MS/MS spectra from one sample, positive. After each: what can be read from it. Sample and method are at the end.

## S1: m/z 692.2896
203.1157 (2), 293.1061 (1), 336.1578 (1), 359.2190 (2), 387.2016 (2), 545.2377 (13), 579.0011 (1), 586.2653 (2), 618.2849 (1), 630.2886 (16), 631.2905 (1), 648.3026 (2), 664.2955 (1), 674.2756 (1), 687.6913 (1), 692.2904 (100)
Level 4: C34H36F3N9O4 | [M+H]+. Retention 388 s.
Fragment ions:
- 692.2904 C34H37F3N9O4+ precursor
- 664.2955 C33H37F3N9O3+ (CO lost)
- 648.3026 C33H37F3N9O2+ (CO2 lost)
- 630.2886 C33H35F3N9O+ (CH2O3 lost)

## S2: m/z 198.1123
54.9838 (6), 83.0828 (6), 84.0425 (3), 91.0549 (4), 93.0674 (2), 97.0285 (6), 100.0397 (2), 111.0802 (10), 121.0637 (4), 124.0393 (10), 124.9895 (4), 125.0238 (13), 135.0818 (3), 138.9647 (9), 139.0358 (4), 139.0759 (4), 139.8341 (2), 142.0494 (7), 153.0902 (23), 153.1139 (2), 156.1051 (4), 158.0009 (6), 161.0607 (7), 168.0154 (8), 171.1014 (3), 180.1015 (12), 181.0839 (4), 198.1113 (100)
Composition C10H16NO3+; not identified further. Retention 389 s.
Fragment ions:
- 198.1113 C10H16NO3+ precursor
- 180.1015 C10H14NO2+ (H2O lost)
- 171.1014 C9H15O3+ (HCN lost)
- 153.0902 C9H13O2+ (CH3NO lost)
- 142.0494 C6H8NO3+ (C4H8 lost)
- 139.0759 C8H11O2+ (C2H5NO lost)
- 125.0238 C6H5O3+ (C4H11N lost)
- 124.0393 C6H6NO2+ (C4H10O lost)
- 121.0637 C8H9O+ (C2H7NO2 lost)
- 111.0802 C7H11O+ (C3H5NO2 lost)
- 100.0397 C4H6NO2+ (C6H10O lost)
- 97.0285 C5H5O2+
- 91.0549 C7H7+

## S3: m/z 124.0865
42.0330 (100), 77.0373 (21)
C6H10N3+; most likely C6H9N3 as [M+H]+. No structure assigned. Retention 391 s.
Chance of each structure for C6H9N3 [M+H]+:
- 3,3'-Iminobispropanenitrile, N#CCCNCCC#N: 18%
- 2,4,6-trimethyl-1,3,5-triazine, Cc1nc(C)nc(C)n1: 18%
- not listed: 64%
Fragment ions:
- 42.0330 C2H4N+ (C4H6N2 lost)

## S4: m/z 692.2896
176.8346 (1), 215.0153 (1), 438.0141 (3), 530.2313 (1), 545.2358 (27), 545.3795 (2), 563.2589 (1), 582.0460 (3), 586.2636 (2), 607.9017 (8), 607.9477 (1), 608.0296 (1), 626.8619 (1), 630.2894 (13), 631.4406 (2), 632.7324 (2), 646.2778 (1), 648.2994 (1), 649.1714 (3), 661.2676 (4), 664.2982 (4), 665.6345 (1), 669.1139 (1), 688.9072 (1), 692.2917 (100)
No confident match or formula. Retention 391 s.

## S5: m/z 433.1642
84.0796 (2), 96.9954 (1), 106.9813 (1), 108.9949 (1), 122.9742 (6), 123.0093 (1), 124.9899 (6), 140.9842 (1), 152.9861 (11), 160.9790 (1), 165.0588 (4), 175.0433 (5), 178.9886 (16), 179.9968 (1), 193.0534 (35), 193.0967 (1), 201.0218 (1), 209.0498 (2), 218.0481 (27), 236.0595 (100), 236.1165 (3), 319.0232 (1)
No annotation. Retention 395 s.

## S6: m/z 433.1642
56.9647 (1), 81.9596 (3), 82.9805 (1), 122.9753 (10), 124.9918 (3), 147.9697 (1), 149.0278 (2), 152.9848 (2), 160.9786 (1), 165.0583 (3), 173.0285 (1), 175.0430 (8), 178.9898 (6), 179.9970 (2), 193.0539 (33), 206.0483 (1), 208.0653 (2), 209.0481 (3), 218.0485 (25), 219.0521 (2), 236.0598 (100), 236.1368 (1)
Unknown. Retention 396 s.

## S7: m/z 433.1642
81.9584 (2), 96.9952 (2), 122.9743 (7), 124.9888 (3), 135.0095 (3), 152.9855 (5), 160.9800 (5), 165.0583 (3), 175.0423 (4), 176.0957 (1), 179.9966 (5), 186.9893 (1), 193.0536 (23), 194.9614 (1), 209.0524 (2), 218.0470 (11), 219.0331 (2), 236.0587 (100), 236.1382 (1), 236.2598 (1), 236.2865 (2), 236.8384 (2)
No annotation. Retention 401 s.

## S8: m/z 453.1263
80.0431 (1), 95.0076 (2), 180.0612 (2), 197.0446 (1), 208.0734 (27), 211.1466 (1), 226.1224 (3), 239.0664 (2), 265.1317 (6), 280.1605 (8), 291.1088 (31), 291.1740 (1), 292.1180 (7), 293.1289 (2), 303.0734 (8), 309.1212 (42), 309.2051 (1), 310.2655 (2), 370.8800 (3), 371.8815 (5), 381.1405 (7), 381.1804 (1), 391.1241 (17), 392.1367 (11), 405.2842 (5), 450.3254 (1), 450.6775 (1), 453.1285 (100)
Not annotated. Retention 408 s.

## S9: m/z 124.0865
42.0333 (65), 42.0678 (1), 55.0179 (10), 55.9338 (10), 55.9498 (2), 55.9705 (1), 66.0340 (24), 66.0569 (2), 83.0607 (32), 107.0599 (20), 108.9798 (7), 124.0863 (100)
Composition C6H10N3+; not identified further. Retention 409 s.
Fragment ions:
- 124.0863 C6H10N3+ precursor
- 107.0599 C6H7N2+ (NH3 lost)
- 83.0607 C4H7N2+ (C2H3N lost)
- 66.0340 C4H4N+ (C2H6N2 lost)
- 42.0333 C2H4N+ (C4H6N2 lost)

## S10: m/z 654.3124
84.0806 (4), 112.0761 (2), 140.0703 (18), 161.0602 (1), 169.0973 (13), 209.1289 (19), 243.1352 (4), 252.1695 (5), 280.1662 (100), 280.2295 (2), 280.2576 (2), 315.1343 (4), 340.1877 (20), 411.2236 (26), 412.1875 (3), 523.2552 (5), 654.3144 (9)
No annotation. Retention 411 s.

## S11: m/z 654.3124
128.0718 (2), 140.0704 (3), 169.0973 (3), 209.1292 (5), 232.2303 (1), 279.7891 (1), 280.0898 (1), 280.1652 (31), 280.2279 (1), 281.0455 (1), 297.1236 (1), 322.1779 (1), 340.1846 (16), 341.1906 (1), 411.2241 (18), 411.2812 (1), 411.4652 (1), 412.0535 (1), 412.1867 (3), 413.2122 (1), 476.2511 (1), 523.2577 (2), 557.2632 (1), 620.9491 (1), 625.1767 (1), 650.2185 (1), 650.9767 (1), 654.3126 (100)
No annotation. Retention 413 s.

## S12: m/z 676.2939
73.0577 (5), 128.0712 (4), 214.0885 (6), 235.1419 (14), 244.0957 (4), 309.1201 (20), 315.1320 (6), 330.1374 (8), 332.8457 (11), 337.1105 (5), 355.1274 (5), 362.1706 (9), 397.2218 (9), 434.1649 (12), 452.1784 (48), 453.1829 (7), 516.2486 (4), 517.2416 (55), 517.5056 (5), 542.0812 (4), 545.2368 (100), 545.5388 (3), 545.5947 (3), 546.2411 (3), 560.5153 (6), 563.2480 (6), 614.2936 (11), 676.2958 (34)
No annotation. Retention 414 s.

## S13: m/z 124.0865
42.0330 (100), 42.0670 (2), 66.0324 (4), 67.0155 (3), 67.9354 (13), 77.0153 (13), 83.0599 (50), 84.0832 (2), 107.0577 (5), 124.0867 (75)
Composition C6H10N3+; not identified further. Retention 416 s.
Fragment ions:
- 124.0867 C6H10N3+ precursor
- 83.0599 C4H7N2+ (C2H3N lost)
- 42.0330 C2H4N+ (C4H6N2 lost)

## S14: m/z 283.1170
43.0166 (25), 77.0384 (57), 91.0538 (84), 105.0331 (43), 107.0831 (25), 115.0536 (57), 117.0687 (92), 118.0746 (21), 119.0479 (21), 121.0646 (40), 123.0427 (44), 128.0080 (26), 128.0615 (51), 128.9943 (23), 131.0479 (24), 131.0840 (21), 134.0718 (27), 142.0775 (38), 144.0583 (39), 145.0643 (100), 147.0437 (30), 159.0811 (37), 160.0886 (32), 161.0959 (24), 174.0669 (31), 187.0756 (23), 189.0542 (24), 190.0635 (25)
C14H19O6+; most likely C14H18O6 as [M+H]+. No structure assigned. Retention 417 s.
Chance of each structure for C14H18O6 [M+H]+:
- COC(=O)CC(O)C1OC(c2ccccc2)C(O)C1O: 6%
- COC(=O)C1=CC2(OC)C(=O)C3(OC)OCC(C2C)C13: 5%
- not listed: 89%
Fragment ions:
- 189.0542 C11H9O3+ (C3H10O3 lost)
- 187.0756 C12H11O2+ (C2H8O4 lost)
- 174.0669 C11H10O2+•
- 161.0959 C11H13O+
- 160.0886 C11H12O+•
- 147.0437 C9H7O2+
- 145.0643 C10H9O+
- 142.0775 C11H10+•
- 134.0718 C9H10O+•
- 131.0479 C9H7O+
- 128.0615 C10H8+•
- 121.0646 C8H9O+
- 119.0479 C8H7O+
- 117.0687 C9H9+
- 115.0536 C9H7+
- 105.0331 C7H5O+
- 91.0538 C7H7+
- 77.0384 C6H5+

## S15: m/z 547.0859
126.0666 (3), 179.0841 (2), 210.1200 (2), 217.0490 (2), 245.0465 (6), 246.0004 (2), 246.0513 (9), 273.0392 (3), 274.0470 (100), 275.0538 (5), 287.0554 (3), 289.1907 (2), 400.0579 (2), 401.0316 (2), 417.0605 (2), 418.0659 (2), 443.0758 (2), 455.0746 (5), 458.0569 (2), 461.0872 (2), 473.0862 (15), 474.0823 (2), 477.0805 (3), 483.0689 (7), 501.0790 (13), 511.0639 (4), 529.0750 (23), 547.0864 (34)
Composition C28H19O12+; not identified further. Likely class: Naphthopyrans. Retention 420 s.
Fragment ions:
- 547.0864 C28H19O12+ precursor
- 529.0750 C28H17O11+ (H2O lost)
- 501.0790 C27H17O10+ (CH2O2 lost)
- 483.0689 C27H15O9+ (CH2O2 + H2O lost)
- 473.0862 C26H17O9+ (C2H2O3 lost)
- 455.0746 C26H15O8+ (C2H4O4 lost)
- 275.0538 C14H11O6+
- 274.0470 C14H10O6+•

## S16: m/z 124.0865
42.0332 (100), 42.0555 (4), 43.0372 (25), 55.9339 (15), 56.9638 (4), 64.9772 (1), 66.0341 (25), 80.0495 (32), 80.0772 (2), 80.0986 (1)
C6H10N3+; most likely C6H9N3 as [M+H]+. No structure assigned. Retention 420 s.
Chance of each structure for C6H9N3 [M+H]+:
- 2,4,6-trimethyl-1,3,5-triazine, Cc1nc(C)nc(C)n1: 17%
- 2-amino-4,6-dimethylpyrimidine, Cc1cc(C)nc(N)n1: 5%
- Cyanomethine, Cc1cc(N)nc(C)n1: 4%
- not listed: 74%
Fragment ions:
- 80.0495 C5H6N+ (CH4N2 lost)
- 66.0341 C4H4N+ (C2H6N2 lost)
- 42.0332 C2H4N+ (C4H6N2 lost)

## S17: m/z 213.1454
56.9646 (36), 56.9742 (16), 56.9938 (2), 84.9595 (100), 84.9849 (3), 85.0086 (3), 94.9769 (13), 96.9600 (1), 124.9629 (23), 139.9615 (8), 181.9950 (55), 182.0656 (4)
Not annotated. Retention 421 s.

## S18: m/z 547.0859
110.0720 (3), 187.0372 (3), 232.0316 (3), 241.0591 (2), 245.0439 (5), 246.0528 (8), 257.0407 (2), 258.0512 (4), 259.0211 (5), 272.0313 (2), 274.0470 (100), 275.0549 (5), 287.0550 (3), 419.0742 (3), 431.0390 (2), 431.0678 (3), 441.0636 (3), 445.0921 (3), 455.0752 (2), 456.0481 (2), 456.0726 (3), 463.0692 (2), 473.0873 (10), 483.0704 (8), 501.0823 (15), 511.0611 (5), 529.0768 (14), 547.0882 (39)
Composition C28H19O12+; not identified further. Likely class: Naphthopyrans. Retention 423 s.
Fragment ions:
- 547.0882 C28H19O12+ precursor
- 529.0768 C28H17O11+ (H2O lost)
- 501.0823 C27H17O10+ (CH2O2 lost)
- 483.0704 C27H15O9+ (CH2O2 + H2O lost)
- 473.0873 C26H17O9+ (C2H2O3 lost)
- 275.0549 C14H11O6+
- 274.0470 C14H10O6+•
- 245.0439 C13H9O5+

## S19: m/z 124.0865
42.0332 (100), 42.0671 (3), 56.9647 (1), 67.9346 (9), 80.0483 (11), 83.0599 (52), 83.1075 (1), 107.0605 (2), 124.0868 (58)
Composition C6H10N3+; not identified further. Retention 424 s.
Fragment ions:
- 124.0868 C6H10N3+ precursor
- 83.0599 C4H7N2+ (C2H3N lost)
- 80.0483 C5H6N+ (CH4N2 lost)
- 42.0332 C2H4N+ (C4H6N2 lost)

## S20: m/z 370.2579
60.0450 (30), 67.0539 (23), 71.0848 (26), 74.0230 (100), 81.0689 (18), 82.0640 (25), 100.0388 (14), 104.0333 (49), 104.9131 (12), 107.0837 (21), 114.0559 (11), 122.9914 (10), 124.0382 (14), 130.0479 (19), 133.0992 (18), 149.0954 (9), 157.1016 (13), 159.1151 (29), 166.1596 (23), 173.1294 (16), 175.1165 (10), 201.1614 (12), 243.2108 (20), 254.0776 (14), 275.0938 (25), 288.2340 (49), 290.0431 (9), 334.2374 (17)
Composition C20H36NO5+; not identified further. Retention 425 s.
Fragment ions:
- 334.2374 C20H32NO3+ (2 H2O lost)
- 243.2108 C18H27+
- 157.1016 C12H13+
- 149.0954 C10H13O+
- 124.0382 C6H6NO2+
- 104.0333 C3H6NO3+
- 100.0388 C4H6NO2+
- 82.0640 C5H8N+
- 81.0689 C6H9+
- 74.0230 C2H4NO2+
- 71.0848 C5H11+
- 67.0539 C5H7+
- 60.0450 C2H6NO+

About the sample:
Organism: Aspergillus section Flavi
Mass spectrometer: Agilent Quadrupole Time-of-Flight LC/MS
Material: agar culture plugs
Time: 7 days
Extract: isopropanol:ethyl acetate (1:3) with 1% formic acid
Medium: Czapek yeast agar (CYA)
Study: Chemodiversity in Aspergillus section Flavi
